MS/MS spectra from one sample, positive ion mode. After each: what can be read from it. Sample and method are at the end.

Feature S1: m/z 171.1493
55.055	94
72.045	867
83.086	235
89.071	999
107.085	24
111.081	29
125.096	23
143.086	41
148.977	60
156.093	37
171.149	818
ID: C9H19N2O+; most likely C9H18N2O as [M+H]+. No structure assigned. Retention time: 3.2 min.
Structure candidates for C9H18N2O [M+H]+, most likely first: 3-Cyclohexyl-1,1-dimethylurea, CN(C)C(=O)NC1CCCCC1: 24% | other: 76%
Peak formulas, by exact mass: 171.149: C9H19N2O+ precursor | 89.071: C3H9N2O+ loss of C6H10 | 83.086: C6H11+ loss of C3H8N2O | 72.045: C3H6NO+ loss of C6H13N | 55.055: C4H7+

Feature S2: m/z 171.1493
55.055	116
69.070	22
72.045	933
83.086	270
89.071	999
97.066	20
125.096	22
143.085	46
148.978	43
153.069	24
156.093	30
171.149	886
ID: C9H19N2O+; most likely C9H18N2O as [M+H]+. No structure assigned. Retention time: 3.0 min.
Structure candidates for C9H18N2O [M+H]+, most likely first: 3-Cyclohexyl-1,1-dimethylurea, CN(C)C(=O)NC1CCCCC1: 24% | other: 76%
Peak formulas, by exact mass: 171.149: C9H19N2O+ precursor | 89.071: C3H9N2O+ loss of C6H10 | 83.086: C6H11+ loss of C3H8N2O | 72.045: C3H6NO+ loss of C6H13N | 55.055: C4H7+

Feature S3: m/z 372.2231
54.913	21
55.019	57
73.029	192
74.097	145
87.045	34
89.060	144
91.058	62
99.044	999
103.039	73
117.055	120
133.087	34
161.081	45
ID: C15H34NO9+; most likely C15H30O9 as [M+NH4]+. No structure assigned. Retention time: 2.9 min.
Structure candidates for C15H30O9 [M+NH4]+, most likely first: O=C(O)CCOCCOCCOCCOCCOCCOCCO: 30% | O=C(CCOCCOCCOCCO)OCCOCCOCCO (in silico): 8% | other: 62%
Peak formulas, by exact mass: 161.081: C7H13O4+ | 117.055: C5H9O3+ | 103.039: C4H7O3+ | 99.044: C5H7O2+ | 89.060: C4H9O2+ | 73.029: C3H5O2+ | 55.019: C3H3O+

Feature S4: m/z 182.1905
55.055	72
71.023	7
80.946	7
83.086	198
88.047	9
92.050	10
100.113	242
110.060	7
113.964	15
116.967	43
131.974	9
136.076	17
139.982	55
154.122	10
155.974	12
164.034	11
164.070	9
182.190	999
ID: Ion formula C12H24N+; adduct and structure open. Retention time: 3.3 min.
Peak formulas, by exact mass: 182.190: C12H24N+ precursor | 100.113: C6H14N+ loss of C6H10 | 83.086: C6H11+ loss of C6H13N | 55.055: C4H7+

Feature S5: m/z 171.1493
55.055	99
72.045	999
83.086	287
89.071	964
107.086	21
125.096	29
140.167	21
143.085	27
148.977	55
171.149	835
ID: C9H19N2O+; most likely C9H18N2O as [M+H]+. No structure assigned. Retention time: 2.9 min.
Structure candidates for C9H18N2O [M+H]+, most likely first: 3-Cyclohexyl-1,1-dimethylurea, CN(C)C(=O)NC1CCCCC1: 24% | other: 76%
Peak formulas, by exact mass: 171.149: C9H19N2O+ precursor | 89.071: C3H9N2O+ loss of C6H10 | 83.086: C6H11+ loss of C3H8N2O | 72.045: C3H6NO+ loss of C6H13N | 55.055: C4H7+

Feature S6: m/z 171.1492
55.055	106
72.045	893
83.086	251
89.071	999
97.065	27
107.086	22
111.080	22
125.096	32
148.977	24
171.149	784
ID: C9H19N2O+; most likely C9H18N2O as [M+H]+. No structure assigned. Retention time: 2.8 min.
Structure candidates for C9H18N2O [M+H]+, most likely first: 3-Cyclohexyl-1,1-dimethylurea, CN(C)C(=O)NC1CCCCC1: 24% | other: 76%
Peak formulas, by exact mass: 171.149: C9H19N2O+ precursor | 89.071: C3H9N2O+ loss of C6H10 | 83.086: C6H11+ loss of C3H8N2O | 72.045: C3H6NO+ loss of C6H13N | 55.055: C4H7+

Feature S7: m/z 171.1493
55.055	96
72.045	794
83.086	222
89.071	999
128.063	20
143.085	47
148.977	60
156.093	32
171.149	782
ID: C9H19N2O+; most likely C9H18N2O as [M+H]+. No structure assigned. Retention time: 3.2 min.
Structure candidates for C9H18N2O [M+H]+, most likely first: 3-Cyclohexyl-1,1-dimethylurea, CN(C)C(=O)NC1CCCCC1: 24% | other: 76%
Peak formulas, by exact mass: 171.149: C9H19N2O+ precursor | 89.071: C3H9N2O+ loss of C6H10 | 83.086: C6H11+ loss of C3H8N2O | 72.045: C3H6NO+ loss of C6H13N | 55.055: C4H7+

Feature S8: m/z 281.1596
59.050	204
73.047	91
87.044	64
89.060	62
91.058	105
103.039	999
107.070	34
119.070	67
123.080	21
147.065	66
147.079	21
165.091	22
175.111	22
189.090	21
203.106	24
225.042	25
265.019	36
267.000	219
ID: C12H25O7+; most likely C12H24O7 as [M+H]+. No structure assigned. Retention time: 3.0 min.
Peak formulas, by exact mass: 147.065: C6H11O4+ | 119.070: C5H11O3+ | 103.039: C4H7O3+ | 89.060: C4H9O2+ | 87.044: C4H7O2+ | 59.050: C3H7O+

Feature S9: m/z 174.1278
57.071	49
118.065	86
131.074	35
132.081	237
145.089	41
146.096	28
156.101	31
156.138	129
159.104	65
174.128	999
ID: Ion formula C12H16N+; adduct and structure open. Retention time: 3.2 min.
Structure candidates for C12H15N [M+H]+, most likely first: 3-(2-methylpropyl)-1H-indole, CC(C)Cc1c[nH]c2ccccc12: 32% | 2,2,4-Trimethyl-1,2-dihydroquinoline, CC1=CC(C)(C)Nc2ccccc21: 13% | 3-butyl-1H-indole, CCCCc1c[nH]c2ccccc12: 4% | other: 51%
Peak formulas, by exact mass: 174.128: C12H16N+ precursor | 159.104: C11H13N+• | 146.096: C10H12N+ loss of C2H4 | 145.089: C10H11N+• | 132.081: C9H10N+ loss of C3H6 | 131.074: C9H9N+• | 118.065: C8H8N+ loss of C4H8 | 57.071: C4H9+

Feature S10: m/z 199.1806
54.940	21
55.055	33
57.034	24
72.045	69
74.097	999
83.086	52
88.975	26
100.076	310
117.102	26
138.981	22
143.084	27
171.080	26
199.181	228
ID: C11H23N2O+; most likely C11H22N2O as [M+H]+. No structure assigned. Retention time: 3.1 min.
Structure candidates for C11H22N2O [M+H]+, most likely first: 3-cyclohexyl-1,1-diethylurea, CCN(CC)C(=O)NC1CCCCC1: 20% | other: 80%
Peak formulas, by exact mass: 199.181: C11H23N2O+ precursor | 100.076: C5H10NO+ loss of C6H13N | 83.086: C6H11+ | 74.097: C4H12N+ | 72.045: C3H6NO+

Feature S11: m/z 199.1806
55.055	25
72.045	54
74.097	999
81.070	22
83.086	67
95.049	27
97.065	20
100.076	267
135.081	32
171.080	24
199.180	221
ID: C11H23N2O+; most likely C11H22N2O as [M+H]+. No structure assigned. Class: Organic carbonic acids and derivatives. Retention time: 3.0 min.
Structure candidates for C11H22N2O [M+H]+, most likely first: 3-cyclohexyl-1,1-diethylurea, CCN(CC)C(=O)NC1CCCCC1: 20% | other: 80%
Peak formulas, by exact mass: 199.180: C11H23N2O+ precursor | 100.076: C5H10NO+ loss of C6H13N | 83.086: C6H11+ | 74.097: C4H12N+ | 72.045: C3H6NO+

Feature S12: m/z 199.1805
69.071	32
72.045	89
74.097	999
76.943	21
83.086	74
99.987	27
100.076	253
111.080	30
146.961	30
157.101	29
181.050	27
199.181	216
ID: C11H23N2O+; most likely C11H22N2O as [M+H]+. No structure assigned. Retention time: 2.8 min.
Structure candidates for C11H22N2O [M+H]+, most likely first: 3-cyclohexyl-1,1-diethylurea, CCN(CC)C(=O)NC1CCCCC1: 20% | other: 80%
Peak formulas, by exact mass: 199.181: C11H23N2O+ precursor | 100.076: C5H10NO+ loss of C6H13N | 83.086: C6H11+ | 74.097: C4H12N+ | 72.045: C3H6NO+

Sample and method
Source given for the study: environmental samples
Instrument: Q Exactive HF
Preparation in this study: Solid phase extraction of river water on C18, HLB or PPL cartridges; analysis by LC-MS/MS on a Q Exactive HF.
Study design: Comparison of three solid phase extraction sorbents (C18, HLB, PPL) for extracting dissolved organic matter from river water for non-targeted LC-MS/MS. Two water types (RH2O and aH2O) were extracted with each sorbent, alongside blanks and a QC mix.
Material: river water dissolved organic matter
Extract: C18 solid phase extraction
Dataset: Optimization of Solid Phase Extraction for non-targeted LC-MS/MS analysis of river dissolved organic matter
